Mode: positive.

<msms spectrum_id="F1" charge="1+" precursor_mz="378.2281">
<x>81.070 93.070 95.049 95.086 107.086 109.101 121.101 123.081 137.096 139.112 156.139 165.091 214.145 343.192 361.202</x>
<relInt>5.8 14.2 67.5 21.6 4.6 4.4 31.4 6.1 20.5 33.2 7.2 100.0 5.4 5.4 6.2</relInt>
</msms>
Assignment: Ion formula C21H32NO5+; adduct and structure open. Estimated probability 1.00. Elutes at 8.7 min.
Peak formulas, by exact mass: m/z 361.202 C21H29O5+; m/z 214.145 C11H20NO3+; m/z 165.091 C10H13O2+; m/z 156.139 C9H18NO+; m/z 139.112 C9H15O+; m/z 137.096 C9H13O+; m/z 123.081 C8H11O+; m/z 121.101 C9H13+; m/z 109.101 C8H13+; m/z 107.086 C8H11+; m/z 95.086 C7H11+; m/z 95.049 C6H7O+; m/z 93.070 C7H9+; m/z 81.070 C6H9+

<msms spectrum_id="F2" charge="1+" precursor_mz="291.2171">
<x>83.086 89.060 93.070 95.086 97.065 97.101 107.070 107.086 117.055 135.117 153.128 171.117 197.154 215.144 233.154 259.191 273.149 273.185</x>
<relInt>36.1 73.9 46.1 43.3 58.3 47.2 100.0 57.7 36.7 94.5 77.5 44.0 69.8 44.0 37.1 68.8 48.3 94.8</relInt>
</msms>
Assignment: Ion C15H31O5+, likely [M+H]+ of C15H30O5; structure open. Class: Fatty Acyls. Estimated probability 0.98. Elutes at 8.8 min.
Peak formulas, by exact mass: m/z 259.191 C14H27O4+; m/z 197.154 C12H21O2+; m/z 153.128 C10H17O+; m/z 135.117 C10H15+; m/z 117.055 C5H9O3+; m/z 107.086 C8H11+; m/z 107.070 C4H11O3+; m/z 97.101 C7H13+; m/z 97.065 C6H9O+; m/z 95.086 C7H11+; m/z 93.070 C7H9+; m/z 89.060 C4H9O2+; m/z 83.086 C6H11+

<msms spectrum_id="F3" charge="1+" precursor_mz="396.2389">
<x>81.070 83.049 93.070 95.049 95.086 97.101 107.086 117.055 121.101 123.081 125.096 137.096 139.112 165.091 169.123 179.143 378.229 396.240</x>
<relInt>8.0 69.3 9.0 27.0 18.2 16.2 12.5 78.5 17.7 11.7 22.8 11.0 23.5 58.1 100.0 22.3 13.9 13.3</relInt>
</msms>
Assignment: Ion formula C21H34NO6+; adduct and structure open. Estimated probability 0.97. Elutes at 8.7 min.
Peak formulas, by exact mass: m/z 396.240 C21H34NO6+ precursor; m/z 378.229 C21H32NO5+; m/z 179.143 C12H19O+; m/z 169.123 C10H17O2+; m/z 165.091 C10H13O2+; m/z 139.112 C9H15O+; m/z 137.096 C9H13O+; m/z 125.096 C8H13O+; m/z 123.081 C8H11O+; m/z 121.101 C9H13+; m/z 117.055 C5H9O3+; m/z 107.086 C8H11+; m/z 97.101 C7H13+; m/z 95.086 C7H11+; m/z 95.049 C6H7O+; m/z 93.070 C7H9+; m/z 83.049 C5H7O+; m/z 81.070 C6H9+

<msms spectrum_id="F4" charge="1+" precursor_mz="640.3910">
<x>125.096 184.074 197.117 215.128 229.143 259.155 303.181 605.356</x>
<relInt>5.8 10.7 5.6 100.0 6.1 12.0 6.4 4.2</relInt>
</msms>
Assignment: Ion C30H58NO13+, likely [M+NH4]+ of C30H54O13; structure open. Class: Carboxylic acids and derivatives. Estimated probability 0.95. Elutes at 8.9 min.
Peak formulas, by exact mass: m/z 303.181 C15H27O6+; m/z 259.155 C13H23O5+; m/z 229.143 C12H21O4+; m/z 215.128 C11H19O4+; m/z 197.117 C11H17O3+; m/z 184.074 C9H12O4+•; m/z 125.096 C8H13O+

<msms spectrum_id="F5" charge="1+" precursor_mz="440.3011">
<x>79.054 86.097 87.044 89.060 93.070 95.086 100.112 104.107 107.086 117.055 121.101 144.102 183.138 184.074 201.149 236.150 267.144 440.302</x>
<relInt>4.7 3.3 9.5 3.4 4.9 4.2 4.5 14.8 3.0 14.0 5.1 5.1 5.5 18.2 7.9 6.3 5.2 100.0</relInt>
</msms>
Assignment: Level 3: LDGTS 14:3 | C24H41NO6 | [M+H]+. Elutes at 8.8 min.
Peak formulas, by exact mass: m/z 440.302 C24H42NO6+ precursor; m/z 236.150 C10H22NO5+; m/z 201.149 C11H21O3+; m/z 183.138 C11H19O2+; m/z 144.102 C7H14NO2+; m/z 121.101 C9H13+; m/z 117.055 C5H9O3+; m/z 107.086 C8H11+; m/z 100.112 C6H14N+; m/z 95.086 C7H11+; m/z 93.070 C7H9+; m/z 87.044 C4H7O2+; m/z 79.054 C6H7+

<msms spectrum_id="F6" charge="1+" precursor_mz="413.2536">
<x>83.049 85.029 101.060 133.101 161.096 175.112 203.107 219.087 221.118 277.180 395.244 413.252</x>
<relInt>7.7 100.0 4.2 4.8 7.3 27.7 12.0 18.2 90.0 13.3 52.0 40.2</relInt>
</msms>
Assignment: Best ion formula, uncertain: C22H37O7+. Estimated probability 0.80. Elutes at 8.7 min.
Peak formulas, by exact mass: m/z 413.252 C22H37O7+ precursor; m/z 395.244 C22H35O6+; m/z 277.180 C17H25O3+; m/z 221.118 C13H17O3+; m/z 219.087 C9H15O6+; m/z 203.107 C13H15O2+; m/z 175.112 C12H15O+; m/z 161.096 C11H13O+; m/z 133.101 C10H13+; m/z 101.060 C5H9O2+; m/z 85.029 C4H5O2+; m/z 83.049 C5H7O+

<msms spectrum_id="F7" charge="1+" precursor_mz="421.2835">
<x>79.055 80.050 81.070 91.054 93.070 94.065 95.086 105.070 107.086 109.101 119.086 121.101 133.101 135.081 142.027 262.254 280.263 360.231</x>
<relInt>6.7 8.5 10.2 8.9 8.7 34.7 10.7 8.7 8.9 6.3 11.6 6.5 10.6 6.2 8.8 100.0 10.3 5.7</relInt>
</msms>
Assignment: Ion C20H42N2O5P+, likely [M+H]+ of C20H41N2O5P; structure open. Class: Organic phosphoric acids and derivatives. Estimated probability 0.95. Elutes at 8.8 min.
Chance of each structure for C20H41N2O5P [M+H]+: CCCCCCCCCC=CCCC=CC(O)C(N)COP(=O)(O)OCCN (in silico) 0.16; something else 0.84
Peak formulas, by exact mass: m/z 360.231 C18H35NO4P+; m/z 280.263 C18H34NO+; m/z 262.254 C18H32N+; m/z 142.027 C2H9NO4P+; m/z 135.081 C9H11O+; m/z 133.101 C10H13+; m/z 121.101 C9H13+; m/z 119.086 C9H11+; m/z 109.101 C8H13+; m/z 107.086 C8H11+; m/z 105.070 C8H9+; m/z 95.086 C7H11+; m/z 94.065 C6H8N+; m/z 93.070 C7H9+; m/z 91.054 C7H7+; m/z 81.070 C6H9+; m/z 80.050 C5H6N+; m/z 79.055 C6H7+

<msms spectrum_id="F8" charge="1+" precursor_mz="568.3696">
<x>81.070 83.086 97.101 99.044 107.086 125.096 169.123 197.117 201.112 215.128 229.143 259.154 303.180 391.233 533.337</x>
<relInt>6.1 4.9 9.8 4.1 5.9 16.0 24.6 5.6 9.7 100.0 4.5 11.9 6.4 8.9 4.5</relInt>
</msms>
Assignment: Ion C27H54NO11+, likely [M+NH4]+ of C27H50O11; structure open. Estimated probability 0.98. Elutes at 8.7 min.
Peak formulas, by exact mass: m/z 391.233 C19H35O8+; m/z 303.180 C15H27O6+; m/z 259.154 C13H23O5+; m/z 229.143 C12H21O4+; m/z 215.128 C11H19O4+; m/z 201.112 C10H17O4+; m/z 197.117 C11H17O3+; m/z 169.123 C10H17O2+; m/z 125.096 C8H13O+; m/z 107.086 C8H11+; m/z 99.044 C5H7O2+; m/z 97.101 C7H13+; m/z 83.086 C6H11+; m/z 81.070 C6H9+

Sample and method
Source given for the study: environmental samples
Acquired on: Q Exactive
Material: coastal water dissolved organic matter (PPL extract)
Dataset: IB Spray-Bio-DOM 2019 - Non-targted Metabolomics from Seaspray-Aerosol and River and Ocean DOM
